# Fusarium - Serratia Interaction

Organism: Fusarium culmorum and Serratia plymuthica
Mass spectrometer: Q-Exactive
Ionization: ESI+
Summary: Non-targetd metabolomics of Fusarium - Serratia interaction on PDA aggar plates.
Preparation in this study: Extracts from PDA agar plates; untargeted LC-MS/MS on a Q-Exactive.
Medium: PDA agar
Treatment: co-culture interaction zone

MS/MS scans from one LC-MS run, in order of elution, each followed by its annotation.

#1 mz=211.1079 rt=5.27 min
• 111.092 = 3
• 137.071 = 100 C7H9N2O+ (C3H6O2 lost)
• 165.102 = 22 C9H13N2O+ (CH2O2 lost)
• 193.097 = 4 C10H13N2O2+ (H2O lost)
• 211.108 = 11 C10H15N2O3+ precursor
-> Ion formula C10H15N2O3+; adduct and structure open. Estimated probability 1.00.

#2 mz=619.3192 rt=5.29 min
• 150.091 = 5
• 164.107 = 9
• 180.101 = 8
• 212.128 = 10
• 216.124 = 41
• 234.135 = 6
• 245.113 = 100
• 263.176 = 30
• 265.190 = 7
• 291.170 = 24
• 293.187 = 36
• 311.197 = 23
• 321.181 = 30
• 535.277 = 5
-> Not annotated.

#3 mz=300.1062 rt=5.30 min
• 112.047 = 4
• 116.071 = 5 C5H10NO2+
• 128.105 = 4
• 141.102 = 6
• 156.138 = 7
• 157.142 = 9
• 194.044 = 7 C9H8NO4+
• 211.108 = 8
• 242.052 = 4
• 254.174 = 4
• 282.095 = 46 C11H17NNaO6+ (H2O lost)
• 300.106 = 100 C11H19NNaO7+ precursor
-> Likely formula C11H19NO7 ([M+Na]+, ion C11H19NNaO7+). This ion alone may not settle the call. Estimated probability 0.91.

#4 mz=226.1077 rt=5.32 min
• 84.960 = 9
• 112.039 = 73 C5H6NO2+
• 143.997 = 5
• 161.970 = 3
• 162.008 = 14
• 226.108 = 100 C11H16NO4+ precursor
-> Ion formula C11H16NO4+; adduct and structure open. This ion alone may not settle the call. Estimated probability 0.93.

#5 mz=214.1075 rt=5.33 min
• 102.055 = 41 C4H8NO2+
• 126.091 = 20 C7H12NO+ (C3H4O3 lost)
• 128.107 = 13 C7H14NO+ (C3H2O3 lost)
• 130.050 = 48 C5H8NO3+ (C5H8O lost)
• 130.123 = 40 C7H16NO+ (C3O3 lost)
• 141.000 = 24
• 144.066 = 21 C6H10NO3+ (C4H6O lost)
• 146.045 = 31 C5H8NO4+ (C5H8 lost)
• 154.086 = 17 C8H12NO2+ (C2H4O2 lost)
• 158.027 = 14
• 158.045 = 26 C6H8NO4+ (C4H8 lost)
• 158.118 = 23 C8H16NO2+ (C2O2 lost)
• 186.113 = 100 C9H16NO3+ (CO lost)
• 214.108 = 27 C10H16NO4+ precursor
-> Ion formula C10H16NO4+; adduct and structure open. Estimated probability 0.99.

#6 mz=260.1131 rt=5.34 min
• 102.055 = 9 C4H8NO2+
• 112.076 = 4 C6H10NO+
• 112.112 = 12 C7H14N+
• 128.107 = 4 C7H14NO+
• 130.050 = 18 C5H8NO3+
• 130.123 = 6 C7H16NO+
• 144.066 = 5 C6H10NO3+
• 146.045 = 22 C5H8NO4+
• 158.045 = 22 C6H8NO4+
• 158.118 = 11 C8H16NO2+
• 186.113 = 60 C9H16NO3+ (C2H2O3 lost)
• 196.097 = 20 C10H14NO3+ (CH2O2 + H2O lost)
• 214.108 = 100 C10H16NO4+ (CH2O2 lost)
• 242.102 = 5 C11H16NO5+ (H2O lost)
-> Ion formula C11H18NO6+; adduct and structure open. Likely class: Carboxylic acids and derivatives. Estimated probability 1.00.

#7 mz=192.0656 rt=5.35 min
• 120.044 = 6 C7H6NO+ (C3H4O2 lost)
• 128.019 = 6
• 146.060 = 42 C9H8NO+ (CH2O2 lost)
• 148.039 = 16 C8H6NO2+ (C2H4O lost)
• 164.071 = 3
• 174.055 = 100 C10H8NO2+ (H2O lost)
• 192.066 = 38 C10H10NO3+ precursor
-> Ion formula C10H10NO3+; adduct and structure open. Estimated probability 1.00.

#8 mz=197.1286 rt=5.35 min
• 84.045 = 82 C4H6NO+
• 86.097 = 72 C5H12N+
• 113.964 = 5
• 129.066 = 51 C5H9N2O2+ (C5H8 lost)
• 138.019 = 18
• 149.108 = 8 C9H13N2+ (CH4O2 lost)
• 153.103 = 7 C8H13N2O+ (C2H4O lost)
• 169.134 = 6 C9H17N2O+ (CO lost)
• 179.118 = 61 C10H15N2O+ (H2O lost)
• 197.129 = 100 C10H17N2O2+ precursor
-> Ion formula C10H17N2O2+; adduct and structure open. Likely class: Carboxylic acids and derivatives. Possibly formed in the source. Estimated probability 0.93.

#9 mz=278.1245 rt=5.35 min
• 102.055 = 6 C4H8NO2+
• 112.112 = 44 C7H14N+
• 128.034 = 7 C5H6NO3+
• 130.050 = 7 C5H8NO3+
• 146.045 = 7 C5H8NO4+
• 158.045 = 7 C6H8NO4+
• 158.118 = 20 C8H16NO2+
• 186.113 = 30 C9H16NO3+ (C2H4O4 lost)
• 196.097 = 100 C10H14NO3+ (CH6O4 lost)
• 214.107 = 66 C10H16NO4+ (CH2O2 + H2O lost)
• 224.092 = 6 C11H14NO4+ (3 H2O lost)
• 232.118 = 7 C10H18NO5+ (CH2O2 lost)
• 242.102 = 54 C11H16NO5+ (2 H2O lost)
• 260.114 = 17 C11H18NO6+ (H2O lost)
-> Likely formula C11H19NO7 ([M+H]+, ion C11H20NO7+). Likely class: Carboxylic acids and derivatives. Estimated probability 0.98.

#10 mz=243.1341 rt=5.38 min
• 84.045 = 62 C4H6NO+
• 86.097 = 78 C5H12N+
• 129.066 = 38 C5H9N2O2+
• 132.102 = 44 C6H14NO2+
• 169.134 = 4 C9H17N2O+ (C2H2O3 lost)
• 197.129 = 100 C10H17N2O2+ (CH2O2 lost)
• 243.134 = 13 C11H19N2O4+ precursor
-> Likely formula C11H18N2O4 ([M+H]+, ion C11H19N2O4+). Likely class: Carboxylic acids and derivatives. Estimated probability 0.84.
Ranked candidates for C11H18N2O4 [M+H]+: 3-(5-butan-2-yl-3,6-dioxopiperazin-2-yl)propanoic acid, CCC(C)C1NC(=O)C(CCC(=O)O)NC1=O (7%) | PyroglutamylIsoleucine, CCC(C)C(NC(=O)C1CCC(=O)N1)C(=O)O (6%) | Pyroglutamylleucine, CC(C)CC(NC(=O)C1CCC(=O)N1)C(=O)O (5%) | other (82%)

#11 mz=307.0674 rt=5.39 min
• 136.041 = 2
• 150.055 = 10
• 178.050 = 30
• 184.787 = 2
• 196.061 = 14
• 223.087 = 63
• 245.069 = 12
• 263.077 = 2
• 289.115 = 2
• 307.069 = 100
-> Unknown.

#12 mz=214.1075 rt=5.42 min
• 84.045 = 9 C4H6NO+
• 100.039 = 8 C4H6NO2+
• 102.055 = 41 C4H8NO2+
• 118.050 = 10 C4H8NO3+ (C6H8O lost)
• 126.091 = 20 C7H12NO+ (C3H4O3 lost)
• 128.107 = 14 C7H14NO+ (C3H2O3 lost)
• 130.050 = 47 C5H8NO3+ (C5H8O lost)
• 130.123 = 37 C7H16NO+ (C3O3 lost)
• 144.066 = 12 C6H10NO3+ (C4H6O lost)
• 146.045 = 29 C5H8NO4+ (C5H8 lost)
• 158.045 = 26 C6H8NO4+ (C4H8 lost)
• 158.118 = 24 C8H16NO2+ (C2O2 lost)
• 186.113 = 100 C9H16NO3+ (CO lost)
• 214.107 = 20 C10H16NO4+ precursor
-> Ion formula C10H16NO4+; adduct and structure open. Estimated probability 0.99.

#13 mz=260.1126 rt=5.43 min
• 102.055 = 9 C4H8NO2+
• 126.091 = 4
• 130.050 = 18 C5H8NO3+
• 130.123 = 6 C7H16NO+
• 144.066 = 3
• 146.045 = 19 C5H8NO4+
• 158.045 = 20 C6H8NO4+
• 158.118 = 8 C8H16NO2+
• 186.113 = 67 C9H16NO3+ (C2H2O3 lost)
• 196.097 = 4
• 214.107 = 100 C10H16NO4+ (CH2O2 lost)
-> Ion formula C11H18NO6+; adduct and structure open. Likely class: Carboxylic acids and derivatives. Estimated probability 1.00.

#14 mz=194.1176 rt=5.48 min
• 98.060 = 11 C5H8NO+ (C6H8O lost)
• 107.049 = 4 C7H7O+ (C4H9NO lost)
• 126.055 = 4 C6H8NO2+ (C5H8 lost)
• 135.044 = 44 C8H7O2+ (C3H9N lost)
• 194.118 = 100 C11H16NO2+ precursor
-> Ion formula C11H16NO2+; adduct and structure open. Estimated probability 1.00.
Ranked candidates for C11H16NO2 [M]+: (4-carboxyphenyl)methyl-trimethylazanium, C[N+](C)(C)Cc1ccc(C(=O)O)cc1 (30%) | other (70%)

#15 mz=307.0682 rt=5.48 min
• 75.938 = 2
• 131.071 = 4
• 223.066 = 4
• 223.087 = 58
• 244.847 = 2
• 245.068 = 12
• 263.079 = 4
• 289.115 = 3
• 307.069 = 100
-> Unknown.

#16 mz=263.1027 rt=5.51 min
• 116.071 = 39 C5H10NO2+
• 120.081 = 36 C8H10N+
• 130.065 = 13 C9H8N+
• 157.076 = 100 C10H9N2+
• 158.060 = 14 C10H8NO+
• 175.087 = 55 C10H11N2O+ (C3H4O3 lost)
• 203.082 = 28 C11H11N2O2+ (C2H4O2 lost)
• 217.097 = 7 C12H13N2O2+ (CH2O2 lost)
• 221.092 = 23 C11H13N2O3+ (C2H2O lost)
• 245.092 = 13 C13H13N2O3+ (H2O lost)
• 263.103 = 8 C13H15N2O4+ precursor
-> Likely formula C13H14N2O4 ([M+H]+, ion C13H15N2O4+). Likely class: Indoles and derivatives. Estimated probability 0.99.
Ranked candidates for C13H14N2O4 [M+H]+: CC(=O)N1C(C(=O)O)CC2(O)c3ccccc3NC12 (40%) | 2-acetamido-3-(2-oxo-1,3-dihydroindol-3-yl)propanoic acid, CC(=O)NC(CC1C(=O)Nc2ccccc21)C(=O)O (16%) | other (44%)

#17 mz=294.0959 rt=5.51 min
• 105.070 = 17 C8H9+
• 120.081 = 8 C8H10N+
• 132.081 = 15 C9H10N+
• 144.081 = 8 C10H10N+
• 156.081 = 9 C11H10N+
• 160.076 = 24 C10H10NO+
• 174.091 = 15 C11H12NO+
• 184.076 = 11 C12H10NO+
• 192.102 = 10 C11H14NO2+
• 202.086 = 32 C12H12NO2+ (C2H4O4 lost)
• 220.097 = 100 C12H14NO3+ (C2H2O3 lost)
• 230.081 = 14 C13H12NO3+ (CH2O2 + H2O lost)
• 230.103 = 9
• 248.092 = 94 C13H14NO4+ (CH2O2 lost)
-> Ion formula C14H16NO6+; adduct and structure open. Likely class: Carboxylic acids and derivatives. Estimated probability 1.00.

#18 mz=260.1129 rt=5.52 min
• 86.097 = 17 C5H12N+
• 102.055 = 5 C4H8NO2+
• 112.112 = 14 C7H14N+
• 130.050 = 19 C5H8NO3+
• 130.123 = 6 C7H16NO+
• 146.045 = 19 C5H8NO4+
• 158.045 = 16 C6H8NO4+
• 158.118 = 9 C8H16NO2+
• 168.101 = 5 C9H14NO2+ (C2H4O4 lost)
• 186.112 = 57 C9H16NO3+ (C2H2O3 lost)
• 196.097 = 21 C10H14NO3+ (CH2O2 + H2O lost)
• 214.107 = 100 C10H16NO4+ (CH2O2 lost)
• 242.103 = 11 C11H16NO5+ (H2O lost)
• 260.111 = 12 C11H18NO6+ precursor
-> Ion formula C11H18NO6+; adduct and structure open. Estimated probability 1.00.

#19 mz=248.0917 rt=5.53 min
• 91.054 = 21 C7H7+
• 105.070 = 73 C8H9+
• 132.081 = 48 C9H10N+
• 144.081 = 24 C10H10N+
• 146.097 = 9 C10H12N+
• 156.081 = 26 C11H10N+ (C2H4O4 lost)
• 160.076 = 65 C10H10NO+ (C3H4O3 lost)
• 162.091 = 10 C10H12NO+ (C3H2O3 lost)
• 164.107 = 32 C10H14NO+ (C3O3 lost)
• 174.092 = 28 C11H12NO+ (C2H2O3 lost)
• 184.076 = 20 C12H10NO+ (CH2O2 + H2O lost)
• 202.085 = 39
• 220.097 = 100 C12H14NO3+ (CO lost)
• 248.091 = 46 C13H14NO4+ precursor
-> Ion formula C13H14NO4+; adduct and structure open. Estimated probability 0.99.

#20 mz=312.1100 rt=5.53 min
• 105.070 = 8 C8H9+
• 132.081 = 7 C9H10N+
• 144.081 = 6 C10H10N+
• 156.081 = 5 C11H10N+
• 160.076 = 12 C10H10NO+
• 174.091 = 11 C11H12NO+
• 184.075 = 6 C12H10NO+
• 192.101 = 4 C11H14NO2+
• 202.086 = 22 C12H12NO2+
• 220.097 = 52 C12H14NO3+ (C2H4O4 lost)
• 230.082 = 10 C13H12NO3+ (CH6O4 lost)
• 248.092 = 100 C13H14NO4+ (CH2O2 + H2O lost)
• 276.086 = 4 C14H14NO5+ (2 H2O lost)
• 294.096 = 5 C14H16NO6+ (H2O lost)
-> Likely formula C14H17NO7 ([M+H]+, ion C14H18NO7+). Likely class: Carboxylic acids and derivatives. Estimated probability 1.00.
Ranked candidates for C14H17NO7 [M+H]+: O=C(O)CC(O)C(NC(Cc1ccccc1)C(=O)O)C(=O)O (in silico) (9%) | O=C(O)C(O)CC(NC(Cc1ccccc1)C(=O)O)C(=O)O (in silico) (6%) | O=C(O)C(CCC(O)c1ccccc1)NC(C(=O)O)C(=O)O (3%) | other (82%)

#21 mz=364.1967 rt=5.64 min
• 86.097 = 11 C5H12N+
• 87.081 = 14 C5H11O+
• 112.112 = 17 C7H14N+
• 115.076 = 35 C6H11O2+
• 142.123 = 6 C8H16NO+
• 156.102 = 21 C8H14NO2+
• 158.118 = 18 C8H16NO2+
• 159.066 = 24 C7H11O4+
• 173.081 = 25 C8H13O4+
• 228.123 = 75 C11H18NO4+
• 274.128 = 44 C12H20NO6+ (C4H10O2 lost)
• 300.181 = 15 C15H26NO5+ (CH2O2 + H2O lost)
• 346.187 = 100 C16H28NO7+ (H2O lost)
• 364.194 = 6 C16H30NO8+ precursor
-> Likely formula C16H29NO8 ([M+H]+, ion C16H30NO8+). Estimated probability 0.90.

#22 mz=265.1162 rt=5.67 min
• 82.023 = 2
• 152.033 = 14 C5H7NNaO3+
• 160.096 = 2 C7H14NO3+
• 188.092 = 14 C8H14NO4+ (C3H4NNa lost)
• 220.109 = 2
• 265.116 = 100 C11H18N2NaO4+ precursor
-> Ion formula C11H18N2NaO4+; adduct and structure open. Likely class: Carboxylic acids and derivatives. Estimated probability 0.93.

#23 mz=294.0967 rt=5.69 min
• 105.070 = 15 C8H9+
• 120.081 = 7 C8H10N+
• 132.081 = 15 C9H10N+
• 144.081 = 9 C10H10N+
• 156.081 = 11 C11H10N+
• 160.076 = 27 C10H10NO+
• 164.107 = 9 C10H14NO+
• 174.092 = 16 C11H12NO+
• 184.076 = 11 C12H10NO+
• 192.102 = 10 C11H14NO2+
• 202.086 = 33 C12H12NO2+ (C2H4O4 lost)
• 220.097 = 95 C12H14NO3+ (C2H2O3 lost)
• 230.081 = 12 C13H12NO3+ (CH2O2 + H2O lost)
• 248.093 = 100 C13H14NO4+ (CH2O2 lost)
-> Ion formula C14H16NO6+; adduct and structure open. Estimated probability 1.00.

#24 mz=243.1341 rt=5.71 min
• 84.045 = 68 C4H6NO+
• 86.097 = 100 C5H12N+
• 129.066 = 9 C5H9N2O2+
• 132.102 = 77 C6H14NO2+
• 141.066 = 7 C6H9N2O2+
• 197.129 = 75 C10H17N2O2+ (CH2O2 lost)
• 225.124 = 3
• 243.134 = 17 C11H19N2O4+ precursor
-> Likely formula C11H18N2O4 ([M+H]+, ion C11H19N2O4+). Likely class: Carboxylic acids and derivatives. Estimated probability 0.83.
Ranked candidates for C11H18N2O4 [M+H]+: 3-(5-butan-2-yl-3,6-dioxopiperazin-2-yl)propanoic acid, CCC(C)C1NC(=O)C(CCC(=O)O)NC1=O (7%) | PyroglutamylIsoleucine, CCC(C)C(NC(=O)C1CCC(=O)N1)C(=O)O (6%) | Pyroglutamylleucine, CC(C)CC(NC(=O)C1CCC(=O)N1)C(=O)O (5%) | other (82%)

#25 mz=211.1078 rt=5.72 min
• 97.076 = 4 C5H9N2+
• 122.084 = 10 C7H10N2+•
• 123.092 = 40 C7H11N2+ (C3H4O3 lost)
• 127.050 = 7 C5H7N2O2+ (C5H8O lost)
• 151.087 = 51 C8H11N2O+ (C2H4O2 lost)
• 152.079 = 13
• 161.071 = 2 C9H9N2O+ (CH6O2 lost)
• 169.061 = 6 C7H9N2O3+ (C3H6 lost)
• 193.097 = 11 C10H13N2O2+ (H2O lost)
• 211.108 = 100 C10H15N2O3+ precursor
-> Ion formula C10H15N2O3+; adduct and structure open. Estimated probability 0.99.

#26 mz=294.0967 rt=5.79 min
• 105.070 = 17 C8H9+
• 120.081 = 19 C8H10N+
• 132.081 = 12 C9H10N+
• 144.081 = 11 C10H10N+
• 156.081 = 18 C11H10N+
• 160.076 = 14 C10H10NO+
• 174.091 = 27 C11H12NO+
• 184.076 = 16 C12H10NO+
• 199.096 = 14
• 202.086 = 60 C12H12NO2+ (C2H4O4 lost)
• 220.097 = 72 C12H14NO3+ (C2H2O3 lost)
• 230.082 = 45 C13H12NO3+ (CH2O2 + H2O lost)
• 248.092 = 100 C13H14NO4+ (CH2O2 lost)
• 294.096 = 11 C14H16NO6+ precursor
-> Ion formula C14H16NO6+; adduct and structure open. Likely class: Carboxylic acids and derivatives. Estimated probability 1.00.

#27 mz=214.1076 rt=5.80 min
• 100.039 = 13 C4H6NO2+
• 102.055 = 34 C4H8NO2+
• 118.050 = 11 C4H8NO3+ (C6H8O lost)
• 126.091 = 19 C7H12NO+ (C3H4O3 lost)
• 128.107 = 11 C7H14NO+ (C3H2O3 lost)
• 130.050 = 43 C5H8NO3+ (C5H8O lost)
• 130.123 = 32 C7H16NO+ (C3O3 lost)
• 144.065 = 12 C6H10NO3+ (C4H6O lost)
• 146.045 = 29 C5H8NO4+ (C5H8 lost)
• 158.045 = 23 C6H8NO4+ (C4H8 lost)
• 158.118 = 25 C8H16NO2+ (C2O2 lost)
• 168.102 = 10 C9H14NO2+ (CH2O2 lost)
• 186.113 = 100 C9H16NO3+ (CO lost)
• 214.107 = 19 C10H16NO4+ precursor
-> Ion formula C10H16NO4+; adduct and structure open. Estimated probability 0.99.

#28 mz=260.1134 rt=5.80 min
• 102.055 = 8 C4H8NO2+
• 126.091 = 4 C7H12NO+
• 128.107 = 3
• 130.050 = 16 C5H8NO3+
• 130.123 = 6 C7H16NO+
• 144.065 = 6 C6H10NO3+
• 146.045 = 18 C5H8NO4+
• 158.045 = 20 C6H8NO4+
• 158.118 = 9 C8H16NO2+
• 186.113 = 66 C9H16NO3+ (C2H2O3 lost)
• 196.097 = 5 C10H14NO3+ (CH2O2 + H2O lost)
• 214.107 = 100 C10H16NO4+ (CH2O2 lost)
-> Likely formula C11H17NO6 ([M+H]+, ion C11H18NO6+). Likely class: Carboxylic acids and derivatives. Estimated probability 0.98.
Ranked candidates for C11H17NO6 [M+H]+: CC(C)CC(C(=O)O)N1C(=O)COCC1C(=O)O (in silico) (6%) | COC(=O)C1OC1C(=O)NC(CC(C)C)C(=O)O (4%) | other (90%)

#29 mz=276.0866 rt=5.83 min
• 79.055 = 4 C6H7+
• 103.054 = 29 C8H7+
• 107.049 = 15 C7H7O+
• 128.034 = 43 C5H6NO3+
• 131.049 = 30 C9H7O+
• 149.060 = 3 C9H9O2+
• 276.087 = 100 C14H14NO5+ precursor
-> Ion formula probably C14H14NO5+. Estimated probability 0.64.

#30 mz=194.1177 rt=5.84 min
• 79.054 = 5 C6H7+
• 106.065 = 23 C7H8N+ (C4H8O2 lost)
• 107.049 = 3 C7H7O+ (C4H9NO lost)
• 108.044 = 23 C6H6NO+ (C5H10O lost)
• 134.060 = 57 C8H8NO+ (C3H8O lost)
• 135.044 = 49 C8H7O2+ (C3H9N lost)
• 166.086 = 9 C9H12NO2+ (C2H4 lost)
• 194.118 = 100 C11H16NO2+ precursor
-> Likely formula C11H15NO2 ([M+H]+, ion C11H16NO2+). Estimated probability 0.91.

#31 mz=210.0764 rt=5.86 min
• 86.956 = 15
• 94.065 = 6 C6H8N+
• 96.081 = 20 C6H10N+
• 122.060 = 7 C7H8NO+ (C3H4O3 lost)
• 136.076 = 11 C8H10NO+ (C2H2O3 lost)
• 140.071 = 17 C7H10NO2+ (C3H2O2 lost)
• 146.030 = 6
• 147.044 = 12 C9H7O2+ (CH5NO2 lost)
• 151.039 = 11 C8H7O3+ (C2H5NO lost)
• 156.029 = 7 C6H6NO4+ (C4H6 lost)
• 164.071 = 40 C9H10NO2+ (CH2O2 lost)
• 182.081 = 7 C9H12NO3+ (CO lost)
• 193.049 = 21 C10H9O4+ (NH3 lost)
• 210.076 = 100 C10H12NO4+ precursor
-> Ion formula C10H12NO4+; adduct and structure open. Estimated probability 1.00.

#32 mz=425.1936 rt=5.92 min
• 116.071 = 36 C5H10NO2+
• 120.081 = 21 C8H10N+
• 171.081 = 7 C12H11O+
• 198.091 = 25 C13H12NO+
• 225.288 = 5
• 231.737 = 5
• 244.096 = 7 C14H14NO3+
• 246.112 = 7 C14H16NO3+
• 263.138 = 17 C14H19N2O3+
• 264.124 = 23 C14H18NO4+
• 269.179 = 5
• 341.150 = 100 C19H21N2O4+ (CH8O4 lost)
• 389.171 = 82 C20H25N2O6+ (2 H2O lost)
• 407.182 = 8 C20H27N2O7+ (H2O lost)
-> Likely formula C20H28N2O8 ([M+H]+, ion C20H29N2O8+). Likely class: Carboxylic acids and derivatives. Estimated probability 0.92.
Ranked candidates for C20H28N2O8 [M+H]+: O=C(CNC(Cc1ccccc1)C(=O)N1CCCC1C(=O)O)C(O)C(O)C(O)CO (in silico) (13%) | O=C(O)C1CCCN1C(=O)C(Cc1ccccc1)NCC1(O)OC(CO)C(O)C1O (in silico) (4%) | other (83%)

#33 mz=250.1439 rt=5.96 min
• 118.065 = 8 C8H8N+
• 136.076 = 12 C8H10NO+
• 186.128 = 11 C13H16N+ (CH2O2 + H2O lost)
• 204.138 = 100 C13H18NO+ (CH2O2 lost)
• 250.143 = 15 C14H20NO3+ precursor
-> Ion formula C14H20NO3+; adduct and structure open. Estimated probability 1.00.
